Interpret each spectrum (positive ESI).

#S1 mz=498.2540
69.0342 / 45 = C4H5O+; 73.0291 / 60 = C3H5O2+; 81.0705 / 33 = C6H9+; 85.0289 / 59 = C4H5O2+; 87.0447 / 21 = C4H7O2+
97.0288 / 46 = C5H5O2+; 109.1014 / 20 = C8H13+; 115.0392 / 43 = C5H7O3+; 123.1168 / 22 = C9H15+; 133.0495 / 39 = C5H9O4+
145.0496 / 18 = C6H9O4+; 151.1115 / 35 = C10H15O+; 169.1222 / 100 = C10H17O2+; 187.1327 / 71 = C10H19O3+
Identity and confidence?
Ion C21H40NO12+, likely [M+NH4]+ of C21H36O12; structure open. CE 27.5.

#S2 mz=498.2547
69.0343 / 10 = C4H5O+; 71.0498 / 9; 73.0291 / 14 = C3H5O2+; 79.0549 / 17 = C6H7+; 81.0705 / 87 = C6H9+
83.0499 / 8; 85.0290 / 20 = C4H5O2+; 97.0289 / 13 = C5H5O2+; 115.0392 / 6 = C5H7O3+; 127.0390 / 7 = C6H7O3+
133.0496 / 6 = C5H9O4+; 145.0497 / 8 = C6H9O4+; 151.1113 / 8; 169.1222 / 100 = C10H17O2+
What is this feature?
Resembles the [M+NH4]+ spectrum of Linalyl beta-vicianoside (C=CC(C)(CCC=C(C)C)OC1OC(COC2OCC(O)C(O)C2O)C(O)C(O)C1O, m/z 466.2647); the precursor differs by +O2. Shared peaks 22, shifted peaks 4. Ion C21H40NO12+, neutral C21H36O12. Likely change: two more oxygens. The link is tentative. CE 27.5.

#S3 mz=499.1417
85.0289 / 1 = C4H5O2+; 175.0365 / 1 = C8H8NaO3+; 185.0424 / 1 = C6H10NaO5+; 203.0524 / 2 = C6H12NaO6+; 258.8698 / 1
259.0788 / 1 = C9H16NaO7+; 264.8153 / 1; 337.0893 / 1 = C14H18NaO8+; 347.0944 / 12 = C12H20NaO10+; 348.0944 / 1
405.8794 / 1; 421.9729 / 1; 499.1414 / 100 = C20H28NaO13+ precursor
Best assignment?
Ion C20H28NaO13+, likely [M+Na]+ of C20H28O13; structure open. Likely class: Organooxygen compounds. CE 27.5.

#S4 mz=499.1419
69.0341 / 1 = C4H5O+; 70.0657 / 1; 81.0705 / 1 = C6H9+; 85.0289 / 1 = C4H5O2+; 97.0286 / 1 = C5H5O2+
137.0231 / 2 = C7H5O3+; 139.0389 / 1 = C7H7O3+; 155.0339 / 1 = C7H7O4+; 167.0334 / 1 = C8H7O4+; 175.0366 / 1 = C8H8NaO3+
203.0521 / 1 = C6H12NaO6+; 259.0792 / 1 = C9H16NaO7+; 347.0943 / 13 = C12H20NaO10+; 499.1413 / 100 = C20H28NaO13+ precursor
Which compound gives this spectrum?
Ion C20H28NaO13+, likely [M+Na]+ of C20H28O13; structure open. Likely class: Organooxygen compounds. CE 27.5.

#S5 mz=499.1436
69.0342 / 4; 85.0289 / 11 = C4H5O2+; 91.0548 / 4 = C7H7+; 117.0548 / 28 = C5H9O3+; 133.0284 / 15 = C8H5O2+
137.0598 / 7 = C8H9O2+; 149.0594 / 4 = C9H9O2+; 163.0390 / 6 = C9H7O3+; 177.0544 / 8 = C10H9O3+; 178.0257 / 7
193.0494 / 100 = C10H9O4+; 205.0491 / 9 = C11H9O4+; 223.0590 / 4; 499.1449 / 4 = C22H27O13+ precursor
What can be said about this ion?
The ion is C22H27O13+. Likely class: Coumarins and derivatives. CE 27.5.
Possible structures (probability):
- COc1cc2ccc(=O)oc2cc1OC1OC(COC(=O)CC(C)(O)CC(=O)O)C(O)C(O)C1O as [M+H]+, p=30%
- COc1cc2ccc(=O)oc2cc1OC1OC(COC2OC(CO)C(O)C(O)C2O)C(O)C(O)C1O as [M+H-H2O]+, p=11%
- something else, p=59%

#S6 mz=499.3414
67.0549 / 66 = C5H7+; 79.0548 / 54 = C6H7+; 81.0704 / 100 = C6H9+; 91.0546 / 55 = C7H7+; 93.0703 / 69 = C7H9+
95.0859 / 90 = C7H11+; 105.0701 / 85 = C8H9+; 107.0857 / 91 = C8H11+; 109.1014 / 78 = C8H13+; 121.1012 / 50 = C9H13+
123.1168 / 53 = C9H15+; 145.1010 / 50 = C11H13+; 173.0958 / 95 = C12H13O+; 315.1948 / 75
Annotation?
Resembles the [M+H]+ spectrum of Enoxolone (CC1(C(=O)O)CCC2(C)CCC3(C)C(=C2C1)CC(=O)C1C2(C)CCC(O)C(C)(C)C2CCC13C, m/z 471.3469); the precursor differs by +CO. 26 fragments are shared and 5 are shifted. So [M+H]+ of C31H46O5. The link is tentative. CE 27.5.

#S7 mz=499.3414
67.0550 / 57 = C5H7+; 79.0547 / 52 = C6H7+; 81.0704 / 100 = C6H9+; 93.0703 / 69 = C7H9+; 95.0859 / 94 = C7H11+
105.0700 / 75 = C8H9+; 107.0857 / 82 = C8H11+; 109.1014 / 88 = C8H13+; 121.1012 / 48 = C9H13+; 123.1170 / 52 = C9H15+
145.1011 / 55 = C11H13+; 173.0959 / 96 = C12H13O+; 315.1949 / 95 = C20H27O3+; 499.3408 / 52 = C31H47O5+ precursor
Annotation?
Ion C31H47O5+, likely [M+H]+ of C31H46O5; structure open. CE 27.5.

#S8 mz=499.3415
67.0549 / 57 = C5H7+; 79.0547 / 55 = C6H7+; 81.0704 / 82 = C6H9+; 91.0548 / 44 = C7H7+; 93.0701 / 69 = C7H9+
95.0859 / 100 = C7H11+; 105.0701 / 75 = C8H9+; 107.0859 / 83 = C8H11+; 109.1014 / 75 = C8H13+; 119.0857 / 57 = C9H11+
121.1012 / 59 = C9H13+; 123.1167 / 52 = C9H15+; 173.0958 / 75 = C12H13O+; 315.1952 / 80
What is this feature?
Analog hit: Enoxolone | CC1(C(=O)O)CCC2(C)CCC3(C)C(=C2C1)CC(=O)C1C2(C)CCC(O)C(C)(C)C2CCC13C | [M+H]+ | delta +27.9949 | +CO. 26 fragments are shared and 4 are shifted. So [M+H]+ of C31H46O5. The scaffold is a hypothesis. CE 27.5.

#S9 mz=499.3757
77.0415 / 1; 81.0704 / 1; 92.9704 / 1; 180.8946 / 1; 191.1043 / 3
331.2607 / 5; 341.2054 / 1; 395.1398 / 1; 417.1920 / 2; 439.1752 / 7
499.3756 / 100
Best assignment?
No annotation. CE 27.5.

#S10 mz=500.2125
85.0290 / 3; 94.0418 / 2; 121.0649 / 2; 122.0362 / 5; 137.0596 / 100 = C8H9O2+
138.0631 / 2; 149.0597 / 5 = C9H9O2+; 151.0757 / 2; 153.0697 / 3; 181.0647 / 6 = C13H9O+
209.0599 / 2; 213.0911 / 6 = C14H13O2+; 241.0860 / 6 = C15H13O3+; 273.1119 / 31 = C16H17O4+
What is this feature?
Ion C23H34NO11+, likely [M+NH4]+ of C23H30O11; structure open. CE 27.5.
Possible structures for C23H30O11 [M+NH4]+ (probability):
- Hovetrichoside A, COc1cc(C(CO)C(OC2OC(CO)C(O)C(O)C2O)c2ccc(O)c(OC)c2)ccc1O, p=12%
- COc1cc(C(CO)C(O)c2ccc(OC3OC(CO)C(O)C(O)C3O)c(OC)c2)ccc1O, p=11%
- something else, p=77%

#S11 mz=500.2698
69.0342 / 11 = C4H5O+; 71.0498 / 16 = C4H7O+; 73.0292 / 11 = C3H5O2+; 81.0704 / 23 = C6H9+; 85.0290 / 22 = C4H5O2+
93.0703 / 15 = C7H9+; 97.0287 / 17 = C5H5O2+; 107.0857 / 11 = C8H11+; 115.0392 / 10 = C5H7O3+; 133.0495 / 14 = C5H9O4+
135.1167 / 25 = C10H15+; 145.0494 / 10 = C6H9O4+; 147.0439 / 8 = C9H7O2+; 153.1273 / 100 = C10H17O+
Annotation?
Ion C21H42NO12+, likely [M+NH4]+ of C21H38O12; structure open. CE 27.5.

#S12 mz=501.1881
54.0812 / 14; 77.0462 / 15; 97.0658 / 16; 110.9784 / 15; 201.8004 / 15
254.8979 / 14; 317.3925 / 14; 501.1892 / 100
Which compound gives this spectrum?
No confident match or formula. CE 27.5.

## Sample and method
Organism listed for the study: Clematis chinensis
Mass spectrometer: Q Exactive
Project: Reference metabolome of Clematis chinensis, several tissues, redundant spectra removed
